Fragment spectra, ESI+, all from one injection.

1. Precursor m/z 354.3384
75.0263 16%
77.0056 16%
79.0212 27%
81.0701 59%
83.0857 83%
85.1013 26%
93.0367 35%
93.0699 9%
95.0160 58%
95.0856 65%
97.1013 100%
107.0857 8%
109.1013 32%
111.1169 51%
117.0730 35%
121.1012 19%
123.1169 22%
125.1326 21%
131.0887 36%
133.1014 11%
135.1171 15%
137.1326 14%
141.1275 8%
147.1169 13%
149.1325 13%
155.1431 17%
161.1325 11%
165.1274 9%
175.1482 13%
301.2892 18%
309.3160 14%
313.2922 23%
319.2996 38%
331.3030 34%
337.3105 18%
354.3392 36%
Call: Composition C22H44NO2+; not identified further. RT = 6.5 min.
Fragment ions: m/z 81.0701 C6H9+; m/z 83.0857 C6H11+; m/z 85.1013 C6H13+; m/z 93.0699 C7H9+; m/z 95.0856 C7H11+; m/z 97.1013 C7H13+; m/z 107.0857 C8H11+; m/z 109.1013 C8H13+; m/z 111.1169 C8H15+; m/z 121.1012 C9H13+; m/z 123.1169 C9H15+; m/z 125.1326 C9H17+; m/z 133.1014 C10H13+; m/z 135.1171 C10H15+; m/z 137.1326 C10H17+; m/z 141.1275 C9H17O+; m/z 147.1169 C11H15+; m/z 149.1325 C11H17+; m/z 155.1431 C10H19O+; m/z 161.1325 C12H17+; m/z 165.1274 C11H17O+; m/z 175.1482 C13H19+; m/z 301.2892 C22H37+ loss of 2 H2O + NH3; m/z 309.3160 C21H41O+ loss of CH3NO; m/z 319.2996 C22H39O+ loss of H2O + NH3; m/z 337.3105 C22H41O2+ loss of NH3; m/z 354.3392 C22H44NO2+ precursor

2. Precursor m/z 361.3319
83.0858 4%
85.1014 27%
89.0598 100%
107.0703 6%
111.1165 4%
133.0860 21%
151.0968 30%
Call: Composition C21H45O4+; not identified further. Class: Organooxygen compounds. RT = 6.9 min.
Fragment ions: m/z 83.0858 C6H11+; m/z 85.1014 C6H13+; m/z 107.0703 C4H11O3+; m/z 111.1165 C8H15+; m/z 151.0968 C6H15O4+

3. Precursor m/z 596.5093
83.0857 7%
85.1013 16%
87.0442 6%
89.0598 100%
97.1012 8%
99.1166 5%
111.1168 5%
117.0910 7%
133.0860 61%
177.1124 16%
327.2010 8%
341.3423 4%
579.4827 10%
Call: C32H70NO8+; most likely C32H66O8 as [M+NH4]+. No structure assigned. Class: Organooxygen compounds. RT = 7.9 min.
Chance of each structure for C32H66O8 [M+NH4]+: CCCCCCCCCCCCCCCCCCOCCOCCOCCOCCOCCOCCOCCO, p=51%; something else, p=49%
Fragment ions: m/z 83.0857 C6H11+; m/z 85.1013 C6H13+; m/z 87.0442 C4H7O2+; m/z 97.1012 C7H13+; m/z 99.1166 C7H15+; m/z 111.1168 C8H15+; m/z 117.0910 C6H13O2+; m/z 327.2010 C14H31O8+; m/z 579.4827 C32H67O8+ loss of NH3

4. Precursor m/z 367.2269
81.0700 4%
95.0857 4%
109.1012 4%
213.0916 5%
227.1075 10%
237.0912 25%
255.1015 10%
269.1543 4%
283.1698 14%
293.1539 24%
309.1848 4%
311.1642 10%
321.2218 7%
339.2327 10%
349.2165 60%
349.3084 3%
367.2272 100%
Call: Composition C24H31O3+; not identified further. RT = 6.6 min.
Fragment ions: m/z 81.0700 C6H9+; m/z 95.0857 C7H11+; m/z 109.1012 C8H13+; m/z 213.0916 C14H13O2+; m/z 227.1075 C15H15O2+; m/z 237.0912 C16H13O2+; m/z 255.1015 C16H15O3+; m/z 269.1543 C18H21O2+ loss of C6H10O; m/z 283.1698 C19H23O2+ loss of C5H8O; m/z 293.1539 C20H21O2+ loss of C4H10O; m/z 309.1848 C21H25O2+ loss of C3H6O; m/z 311.1642 C20H23O3+ loss of C4H8; m/z 321.2218 C23H29O+ loss of CH2O2; m/z 339.2327 C23H31O2+ loss of CO; m/z 349.2165 C24H29O2+ loss of H2O; m/z 367.2272 C24H31O3+ precursor

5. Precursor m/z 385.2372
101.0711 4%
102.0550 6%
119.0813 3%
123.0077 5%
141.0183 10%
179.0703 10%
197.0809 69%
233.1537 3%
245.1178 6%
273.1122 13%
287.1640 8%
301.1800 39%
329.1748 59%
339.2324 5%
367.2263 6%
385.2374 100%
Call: Composition C24H33O4+; not identified further. RT = 6.6 min.
Fragment ions: m/z 141.0183 C6H5O4+; m/z 179.0703 C10H11O3+; m/z 197.0809 C10H13O4+; m/z 233.1537 C15H21O2+; m/z 245.1178 C15H17O3+; m/z 273.1122 C16H17O4+; m/z 287.1640 C18H23O3+ loss of C6H10O; m/z 301.1800 C19H25O3+ loss of C5H8O; m/z 329.1748 C20H25O4+ loss of C4H8; m/z 339.2324 C23H31O2+ loss of CH2O2; m/z 367.2263 C24H31O3+ loss of H2O; m/z 385.2374 C24H33O4+ precursor

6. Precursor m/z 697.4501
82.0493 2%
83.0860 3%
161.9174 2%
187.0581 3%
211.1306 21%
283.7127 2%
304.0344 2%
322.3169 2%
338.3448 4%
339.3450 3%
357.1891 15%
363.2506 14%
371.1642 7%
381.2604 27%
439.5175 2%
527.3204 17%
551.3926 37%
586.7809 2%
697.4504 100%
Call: C36H66NaO11+; most likely C36H66O11 as [M+Na]+. No structure assigned. Another ion of the same compound would help confirm this. RT = 6.8 min.
Fragment ions: m/z 83.0860 C6H11+; m/z 187.0581 C6H12NaO5+; m/z 211.1306 C10H20NaO3+; m/z 357.1891 C16H30NaO7+; m/z 363.2506 C20H36NaO4+; m/z 381.2604 C20H38NaO5+; m/z 551.3926 C30H56NaO7+; m/z 697.4504 C36H66NaO11+ precursor

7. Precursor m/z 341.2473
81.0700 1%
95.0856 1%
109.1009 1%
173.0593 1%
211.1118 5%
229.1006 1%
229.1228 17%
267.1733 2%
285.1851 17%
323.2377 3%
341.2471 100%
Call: Composition C23H33O2+; not identified further. RT = 6.7 min.
Fragment ions: m/z 81.0700 C6H9+; m/z 95.0856 C7H11+; m/z 109.1009 C8H13+; m/z 173.0593 C11H9O2+; m/z 211.1118 C15H15O+; m/z 229.1228 C15H17O2+; m/z 285.1851 C19H25O2+ loss of C4H8; m/z 323.2377 C23H31O+ loss of H2O; m/z 341.2471 C23H33O2+ precursor

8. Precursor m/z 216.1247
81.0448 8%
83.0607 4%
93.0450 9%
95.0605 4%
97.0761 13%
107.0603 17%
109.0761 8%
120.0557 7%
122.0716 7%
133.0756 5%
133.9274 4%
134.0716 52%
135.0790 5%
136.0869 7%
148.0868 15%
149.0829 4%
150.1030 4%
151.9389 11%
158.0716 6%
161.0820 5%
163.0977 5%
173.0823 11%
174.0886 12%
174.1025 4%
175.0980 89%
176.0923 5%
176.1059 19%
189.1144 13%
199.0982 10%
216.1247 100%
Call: Composition C11H14N5+; not identified further. RT = 7.2 min.
Fragment ions: m/z 81.0448 C4H5N2+; m/z 83.0607 C4H7N2+; m/z 93.0450 C5H5N2+; m/z 95.0605 C5H7N2+; m/z 97.0761 C5H9N2+; m/z 107.0603 C6H7N2+; m/z 109.0761 C6H9N2+; m/z 120.0557 C6H6N3+ loss of C5H8N2; m/z 122.0716 C6H8N3+ loss of C5H6N2; m/z 133.0756 C8H9N2+ loss of C3H5N3; m/z 134.0716 C7H8N3+ loss of C4H6N2; m/z 136.0869 C7H10N3+ loss of C4H4N2; m/z 148.0868 C8H10N3+ loss of C3H4N2; m/z 149.0829 C7H9N4+ loss of C4H5N; m/z 150.1030 C8H12N3+ loss of C3H2N2; m/z 158.0716 C9H8N3+ loss of C2H6N2; m/z 161.0820 C8H9N4+ loss of C3H5N; m/z 163.0977 C8H11N4+ loss of C3H3N; m/z 173.0823 C9H9N4+ loss of C2H5N; m/z 174.1025 C10H12N3+ loss of CH2N2; m/z 175.0980 C9H11N4+ loss of C2H3N; m/z 176.0923 C8H10N5+ loss of C3H4; m/z 176.1059 C9H12N4+•; m/z 189.1144 C10H13N4+ loss of HCN; m/z 199.0982 C11H11N4+ loss of NH3; m/z 216.1247 C11H14N5+ precursor

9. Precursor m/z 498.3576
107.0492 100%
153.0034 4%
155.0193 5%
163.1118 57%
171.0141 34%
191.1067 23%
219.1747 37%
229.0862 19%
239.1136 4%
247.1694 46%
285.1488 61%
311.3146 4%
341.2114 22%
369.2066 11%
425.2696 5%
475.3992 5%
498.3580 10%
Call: Best ion formula, uncertain: C31H48NO4+. RT = 6.7 min.
Fragment ions: m/z 107.0492 C7H7O+; m/z 163.1118 C11H15O+; m/z 191.1067 C12H15O2+; m/z 219.1747 C15H23O+; m/z 229.0862 C14H13O3+; m/z 247.1694 C16H23O2+; m/z 285.1488 C18H21O3+; m/z 341.2114 C22H29O3+; m/z 369.2066 C23H29O4+; m/z 425.2696 C27H37O4+ loss of C4H11N; m/z 498.3580 C31H48NO4+ precursor

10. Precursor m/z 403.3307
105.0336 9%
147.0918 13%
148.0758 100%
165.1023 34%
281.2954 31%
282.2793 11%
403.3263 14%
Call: C25H43N2O2+; most likely C25H42N2O2 as [M+H]+. No structure assigned. Class: Benzene and substituted derivatives. RT = 6.7 min.
Fragment ions: m/z 105.0336 C7H5O+; m/z 147.0918 C9H11N2+; m/z 148.0758 C9H10NO+; m/z 165.1023 C9H13N2O+; m/z 281.2954 C18H37N2+; m/z 282.2793 C18H36NO+

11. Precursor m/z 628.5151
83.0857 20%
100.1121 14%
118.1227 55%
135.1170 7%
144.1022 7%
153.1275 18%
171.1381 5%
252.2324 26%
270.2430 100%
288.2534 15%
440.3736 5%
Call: C36H70NO7+; most likely C36H69NO7 as [M+H]+. No structure assigned. Class: Fatty Acyls. RT = 7.3 min.
Chance of each structure for C36H69NO7 [M+H]+: CCCCCCCC(O)CC(=O)OC(CCCCCCC)CC(=O)OC(CCCCCCC)CC(=O)NC(CO)CC(C)C (in silico), p=16%; something else, p=84%
Fragment ions: m/z 83.0857 C6H11+; m/z 100.1121 C6H14N+; m/z 118.1227 C6H16NO+; m/z 135.1170 C10H15+; m/z 144.1022 C7H14NO2+; m/z 153.1275 C10H17O+; m/z 171.1381 C10H19O2+; m/z 252.2324 C16H30NO+; m/z 270.2430 C16H32NO2+; m/z 288.2534 C16H34NO3+; m/z 440.3736 C26H50NO4+

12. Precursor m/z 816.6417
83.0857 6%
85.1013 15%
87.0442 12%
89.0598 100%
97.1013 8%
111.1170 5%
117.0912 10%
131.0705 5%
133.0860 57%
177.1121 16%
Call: C42H90NO13+; most likely C42H86O13 as [M+NH4]+. No structure assigned. Class: Organooxygen compounds. RT = 7.8 min.
Chance of each structure for C42H86O13 [M+NH4]+: CCCCCCCCCCCCCCCCCCOCCOCCOCCOCCOCCOCCOCCOCCOCCOCCOCCOCCO, p=30%; something else, p=70%
Fragment ions: m/z 83.0857 C6H11+; m/z 85.1013 C6H13+; m/z 87.0442 C4H7O2+; m/z 89.0598 C4H9O2+; m/z 97.1013 C7H13+; m/z 111.1170 C8H15+; m/z 117.0912 C6H13O2+; m/z 131.0705 C6H11O3+; m/z 133.0860 C6H13O3+; m/z 177.1121 C8H17O4+

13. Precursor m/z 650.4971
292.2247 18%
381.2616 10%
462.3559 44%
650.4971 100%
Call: C36H69NNaO7+; most likely C36H69NO7 as [M+Na]+. No structure assigned. Class: Fatty Acyls. RT = 7.3 min.
Fragment ions: m/z 292.2247 C16H31NNaO2+; m/z 381.2616 C20H38NaO5+; m/z 462.3559 C26H49NNaO4+; m/z 650.4971 C36H69NNaO7+ precursor

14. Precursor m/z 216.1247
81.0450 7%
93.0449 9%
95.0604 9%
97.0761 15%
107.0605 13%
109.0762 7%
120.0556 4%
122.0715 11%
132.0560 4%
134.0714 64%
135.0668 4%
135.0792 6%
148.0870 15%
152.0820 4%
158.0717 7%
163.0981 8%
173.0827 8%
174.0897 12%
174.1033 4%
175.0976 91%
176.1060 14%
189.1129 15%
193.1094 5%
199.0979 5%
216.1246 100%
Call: Composition C11H14N5+; not identified further. RT = 7.7 min.
Fragment ions: m/z 81.0450 C4H5N2+; m/z 93.0449 C5H5N2+; m/z 95.0604 C5H7N2+; m/z 97.0761 C5H9N2+; m/z 107.0605 C6H7N2+; m/z 109.0762 C6H9N2+; m/z 120.0556 C6H6N3+ loss of C5H8N2; m/z 122.0715 C6H8N3+ loss of C5H6N2; m/z 132.0560 C7H6N3+ loss of C4H8N2; m/z 134.0714 C7H8N3+ loss of C4H6N2; m/z 135.0668 C6H7N4+ loss of C5H7N; m/z 148.0870 C8H10N3+ loss of C3H4N2; m/z 158.0717 C9H8N3+ loss of C2H6N2; m/z 163.0981 C8H11N4+ loss of C3H3N; m/z 173.0827 C9H9N4+ loss of C2H5N; m/z 174.0897 C9H10N4+•; m/z 174.1033 C10H12N3+ loss of CH2N2; m/z 175.0976 C9H11N4+ loss of C2H3N; m/z 176.1060 C9H12N4+•; m/z 189.1129 C10H13N4+ loss of HCN; m/z 199.0979 C11H11N4+ loss of NH3

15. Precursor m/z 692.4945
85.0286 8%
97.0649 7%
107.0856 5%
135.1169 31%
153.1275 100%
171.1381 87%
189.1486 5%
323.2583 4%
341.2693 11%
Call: C36H70NO11+; most likely C36H66O11 as [M+NH4]+. No structure assigned. RT = 6.8 min.
Chance of each structure for C36H66O11 [M+NH4]+: CCCCCCCC(CC(=O)O)OC(=O)CC(CCCCCCC)OC(=O)CC(CCCCCCC)OC1OC(C)C(O)C(O)C1O (in silico), p=15%; something else, p=85%
Fragment ions: m/z 85.0286 C4H5O2+; m/z 97.0649 C6H9O+; m/z 107.0856 C8H11+; m/z 135.1169 C10H15+; m/z 153.1275 C10H17O+; m/z 171.1381 C10H19O2+; m/z 189.1486 C10H21O3+; m/z 323.2583 C20H35O3+; m/z 341.2693 C20H37O4+

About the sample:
Acquired on: Q Exactive
Sample: run type: blank
Data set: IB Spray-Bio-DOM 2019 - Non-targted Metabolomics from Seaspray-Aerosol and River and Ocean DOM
